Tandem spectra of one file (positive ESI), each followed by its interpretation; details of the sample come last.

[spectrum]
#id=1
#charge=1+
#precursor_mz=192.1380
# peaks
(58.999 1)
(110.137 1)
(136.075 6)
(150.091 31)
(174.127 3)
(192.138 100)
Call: Ion C12H18NO+, likely [M+H]+ of C12H17NO; structure open. Estimated probability 0.91. RT = 0.9 min.
Peak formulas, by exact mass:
- 136.075 C8H10NO+ (C4H8 lost)
- 150.091 C9H12NO+ (C3H6 lost)
- 174.127 C12H16N+ (H2O lost)
- 192.138 C12H18NO+ precursor

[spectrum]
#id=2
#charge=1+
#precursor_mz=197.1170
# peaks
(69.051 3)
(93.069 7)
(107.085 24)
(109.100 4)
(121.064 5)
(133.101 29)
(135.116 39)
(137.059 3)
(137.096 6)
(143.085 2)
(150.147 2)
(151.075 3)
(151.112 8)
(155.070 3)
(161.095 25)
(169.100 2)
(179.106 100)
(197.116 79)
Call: Loliolide, C11H16O3, [M+H]+, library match (level 2). SMILES CC1(C)CC(O)CC2(C)OC(=O)C=C12. RT = 0.9 min.
Peak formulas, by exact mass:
- 93.069 C7H9+
- 107.085 C8H11+ (C3H6O3 lost)
- 109.100 C8H13+ (C3H4O3 lost)
- 121.064 C8H9O+ (C3H8O2 lost)
- 133.101 C10H13+ (CH2O2 + H2O lost)
- 135.116 C10H15+ (CH2O3 lost)
- 137.059 C8H9O2+ (C3H8O lost)
- 137.096 C9H13O+ (C2H4O2 lost)
- 143.085 C11H11+ (3 H2O lost)
- 151.075 C9H11O2+ (C2H6O lost)
- 151.112 C10H15O+ (CH2O2 lost)
- 161.095 C11H13O+ (2 H2O lost)
- 179.106 C11H15O2+ (H2O lost)
- 197.116 C11H17O3+ precursor

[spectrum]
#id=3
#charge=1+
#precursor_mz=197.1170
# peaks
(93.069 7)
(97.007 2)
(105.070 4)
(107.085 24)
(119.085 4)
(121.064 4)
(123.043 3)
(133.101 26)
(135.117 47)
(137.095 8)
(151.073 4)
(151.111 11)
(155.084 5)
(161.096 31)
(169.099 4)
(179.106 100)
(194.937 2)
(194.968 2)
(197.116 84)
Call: Level 2: Loliolide | C11H16O3 | [M+H]+ | C1C(O)CC(C)(C)C2=CC(=O)OC12C. RT = 1.1 min.
Peak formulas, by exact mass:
- 93.069 C7H9+
- 105.070 C8H9+ (C3H8O3 lost)
- 107.085 C8H11+ (C3H6O3 lost)
- 119.085 C9H11+ (C2H6O3 lost)
- 121.064 C8H9O+ (C3H8O2 lost)
- 123.043 C7H7O2+ (C4H10O lost)
- 133.101 C10H13+ (CH2O2 + H2O lost)
- 135.117 C10H15+ (CH2O3 lost)
- 137.095 C9H13O+ (C2H4O2 lost)
- 151.111 C10H15O+ (CH2O2 lost)
- 161.096 C11H13O+ (2 H2O lost)
- 179.106 C11H15O2+ (H2O lost)
- 197.116 C11H17O3+ precursor

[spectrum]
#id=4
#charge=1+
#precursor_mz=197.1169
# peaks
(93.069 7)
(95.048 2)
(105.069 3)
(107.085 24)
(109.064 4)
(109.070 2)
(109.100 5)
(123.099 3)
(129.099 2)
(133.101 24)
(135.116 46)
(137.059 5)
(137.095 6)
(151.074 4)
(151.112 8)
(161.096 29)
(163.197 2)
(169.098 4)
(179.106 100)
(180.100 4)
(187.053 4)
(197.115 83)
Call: Neutral formula C11H16O3 ([M+H]+); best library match Loliolide, SMILES CC1(C)CC(O)CC2(C)OC(=O)C=C12. RT = 1.1 min.
Peak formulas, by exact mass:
- 93.069 C7H9+
- 95.048 C6H7O+
- 105.069 C8H9+ (C3H8O3 lost)
- 107.085 C8H11+ (C3H6O3 lost)
- 109.064 C7H9O+ (C4H8O2 lost)
- 109.100 C8H13+ (C3H4O3 lost)
- 133.101 C10H13+ (CH2O2 + H2O lost)
- 135.116 C10H15+ (CH2O3 lost)
- 137.059 C8H9O2+ (C3H8O lost)
- 137.095 C9H13O+ (C2H4O2 lost)
- 151.074 C9H11O2+ (C2H6O lost)
- 151.112 C10H15O+ (CH2O2 lost)
- 161.096 C11H13O+ (2 H2O lost)
- 179.106 C11H15O2+ (H2O lost)
- 197.115 C11H17O3+ precursor

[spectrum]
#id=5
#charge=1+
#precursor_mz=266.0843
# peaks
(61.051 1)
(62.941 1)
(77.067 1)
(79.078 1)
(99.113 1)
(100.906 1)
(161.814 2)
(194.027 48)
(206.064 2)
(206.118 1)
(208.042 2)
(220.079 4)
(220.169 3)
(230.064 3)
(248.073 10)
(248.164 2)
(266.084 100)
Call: Composition C13H16NO3S+; not identified further. Estimated probability 0.99. RT = 1.2 min.
Peak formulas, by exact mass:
- 194.027 C9H8NO2S+ (C4H8O lost)
- 220.079 C12H14NOS+ (CH2O2 lost)
- 230.064 C13H12NOS+ (2 H2O lost)
- 248.073 C13H14NO2S+ (H2O lost)
- 266.084 C13H16NO3S+ precursor

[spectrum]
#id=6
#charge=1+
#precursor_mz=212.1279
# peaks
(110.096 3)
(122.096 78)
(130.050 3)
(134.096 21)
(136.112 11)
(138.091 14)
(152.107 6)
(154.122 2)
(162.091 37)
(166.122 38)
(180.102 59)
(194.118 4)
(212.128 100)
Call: Ion C11H18NO3+, likely [M+H]+ of C11H17NO3; structure open. Estimated probability 0.96. RT = 1.2 min.
Peak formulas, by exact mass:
- 122.096 C8H12N+ (C3H6O3 lost)
- 130.050 C5H8NO3+ (C6H10 lost)
- 134.096 C9H12N+ (C2H6O3 lost)
- 136.112 C9H14N+ (C2H4O3 lost)
- 138.091 C8H12NO+ (C3H6O2 lost)
- 152.107 C9H14NO+ (C2H4O2 lost)
- 162.091 C10H12NO+ (CH6O2 lost)
- 166.122 C10H16NO+ (CH2O2 lost)
- 180.102 C10H14NO2+ (CH4O lost)
- 194.118 C11H16NO2+ (H2O lost)
- 212.128 C11H18NO3+ precursor

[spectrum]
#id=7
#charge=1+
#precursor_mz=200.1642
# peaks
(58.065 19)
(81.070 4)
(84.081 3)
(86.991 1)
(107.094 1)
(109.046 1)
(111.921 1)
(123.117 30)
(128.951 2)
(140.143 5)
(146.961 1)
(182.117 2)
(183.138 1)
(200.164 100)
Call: Composition C11H22NO2+; not identified further. Estimated probability 1.00. RT = 1.5 min.
Peak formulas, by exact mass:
- 58.065 C3H8N+
- 81.070 C6H9+
- 84.081 C5H10N+
- 123.117 C9H15+ (C2H7NO2 lost)
- 140.143 C9H18N+ (C2H4O2 lost)
- 183.138 C11H19O2+ (NH3 lost)
- 200.164 C11H22NO2+ precursor

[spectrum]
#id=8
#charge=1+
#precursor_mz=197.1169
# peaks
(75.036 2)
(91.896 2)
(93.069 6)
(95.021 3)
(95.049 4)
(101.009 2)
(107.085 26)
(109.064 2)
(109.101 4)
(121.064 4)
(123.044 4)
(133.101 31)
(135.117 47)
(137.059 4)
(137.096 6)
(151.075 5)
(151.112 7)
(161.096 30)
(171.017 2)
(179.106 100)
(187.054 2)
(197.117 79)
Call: C11H16O3, seen as [M+H]+. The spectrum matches Loliolide, C12=CC(=O)OC1(C)CC(O)CC2(C)C (MSI level 2). RT = 1.9 min.
Peak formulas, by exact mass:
- 93.069 C7H9+
- 95.049 C6H7O+
- 107.085 C8H11+ (C3H6O3 lost)
- 109.064 C7H9O+ (C4H8O2 lost)
- 109.101 C8H13+ (C3H4O3 lost)
- 121.064 C8H9O+ (C3H8O2 lost)
- 123.044 C7H7O2+ (C4H10O lost)
- 133.101 C10H13+ (CH2O2 + H2O lost)
- 135.117 C10H15+ (CH2O3 lost)
- 137.059 C8H9O2+ (C3H8O lost)
- 137.096 C9H13O+ (C2H4O2 lost)
- 151.075 C9H11O2+ (C2H6O lost)
- 151.112 C10H15O+ (CH2O2 lost)
- 161.096 C11H13O+ (2 H2O lost)
- 179.106 C11H15O2+ (H2O lost)
- 197.117 C11H17O3+ precursor

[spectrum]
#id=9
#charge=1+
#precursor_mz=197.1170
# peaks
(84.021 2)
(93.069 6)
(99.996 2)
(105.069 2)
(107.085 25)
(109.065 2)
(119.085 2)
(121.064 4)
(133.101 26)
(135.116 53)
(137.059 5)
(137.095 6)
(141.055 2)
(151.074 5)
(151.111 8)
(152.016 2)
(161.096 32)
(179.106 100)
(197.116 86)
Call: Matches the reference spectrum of Loliolide. Formula C11H16O3, ion [M+H]+, structure C1C(O)CC2(C)OC(=O)C=C2C1(C)C. RT = 1.9 min.
Peak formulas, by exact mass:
- 93.069 C7H9+
- 105.069 C8H9+ (C3H8O3 lost)
- 107.085 C8H11+ (C3H6O3 lost)
- 109.065 C7H9O+ (C4H8O2 lost)
- 119.085 C9H11+ (C2H6O3 lost)
- 121.064 C8H9O+ (C3H8O2 lost)
- 133.101 C10H13+ (CH2O2 + H2O lost)
- 135.116 C10H15+ (CH2O3 lost)
- 137.059 C8H9O2+ (C3H8O lost)
- 137.095 C9H13O+ (C2H4O2 lost)
- 151.111 C10H15O+ (CH2O2 lost)
- 161.096 C11H13O+ (2 H2O lost)
- 179.106 C11H15O2+ (H2O lost)
- 197.116 C11H17O3+ precursor

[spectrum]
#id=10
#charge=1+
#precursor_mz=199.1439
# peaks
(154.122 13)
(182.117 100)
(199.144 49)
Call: Composition C10H19N2O2+; not identified further. Estimated probability 1.00. RT = 2.0 min.
Peak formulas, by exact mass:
- 154.122 C9H16NO+ (CH3NO lost)
- 182.117 C10H16NO2+ (NH3 lost)
- 199.144 C10H19N2O2+ precursor

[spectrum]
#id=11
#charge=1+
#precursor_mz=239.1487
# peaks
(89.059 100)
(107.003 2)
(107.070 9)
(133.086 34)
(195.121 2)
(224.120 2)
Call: Composition C10H23O6+; not identified further. May be an in-source fragment. Estimated probability 1.00. RT = 2.1 min.
Peak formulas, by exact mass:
- 89.059 C4H9O2+
- 107.070 C4H11O3+
- 133.086 C6H13O3+

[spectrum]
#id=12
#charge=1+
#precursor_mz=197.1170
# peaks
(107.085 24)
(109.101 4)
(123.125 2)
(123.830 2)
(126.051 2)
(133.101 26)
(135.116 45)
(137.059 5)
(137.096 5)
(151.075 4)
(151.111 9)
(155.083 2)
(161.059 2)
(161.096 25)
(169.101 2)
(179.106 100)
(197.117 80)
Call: [M+H]+, C11H16O3, CC1(C)CC(O)CC2(C)OC(=O)C=C12, Loliolide [level 2]. RT = 2.3 min.
Peak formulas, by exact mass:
- 107.085 C8H11+ (C3H6O3 lost)
- 109.101 C8H13+ (C3H4O3 lost)
- 133.101 C10H13+ (CH2O2 + H2O lost)
- 135.116 C10H15+ (CH2O3 lost)
- 137.059 C8H9O2+ (C3H8O lost)
- 137.096 C9H13O+ (C2H4O2 lost)
- 151.075 C9H11O2+ (C2H6O lost)
- 151.111 C10H15O+ (CH2O2 lost)
- 161.096 C11H13O+ (2 H2O lost)
- 179.106 C11H15O2+ (H2O lost)
- 197.117 C11H17O3+ precursor

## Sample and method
Mass spectrometer: Q Exactive
Run type: blank
Project: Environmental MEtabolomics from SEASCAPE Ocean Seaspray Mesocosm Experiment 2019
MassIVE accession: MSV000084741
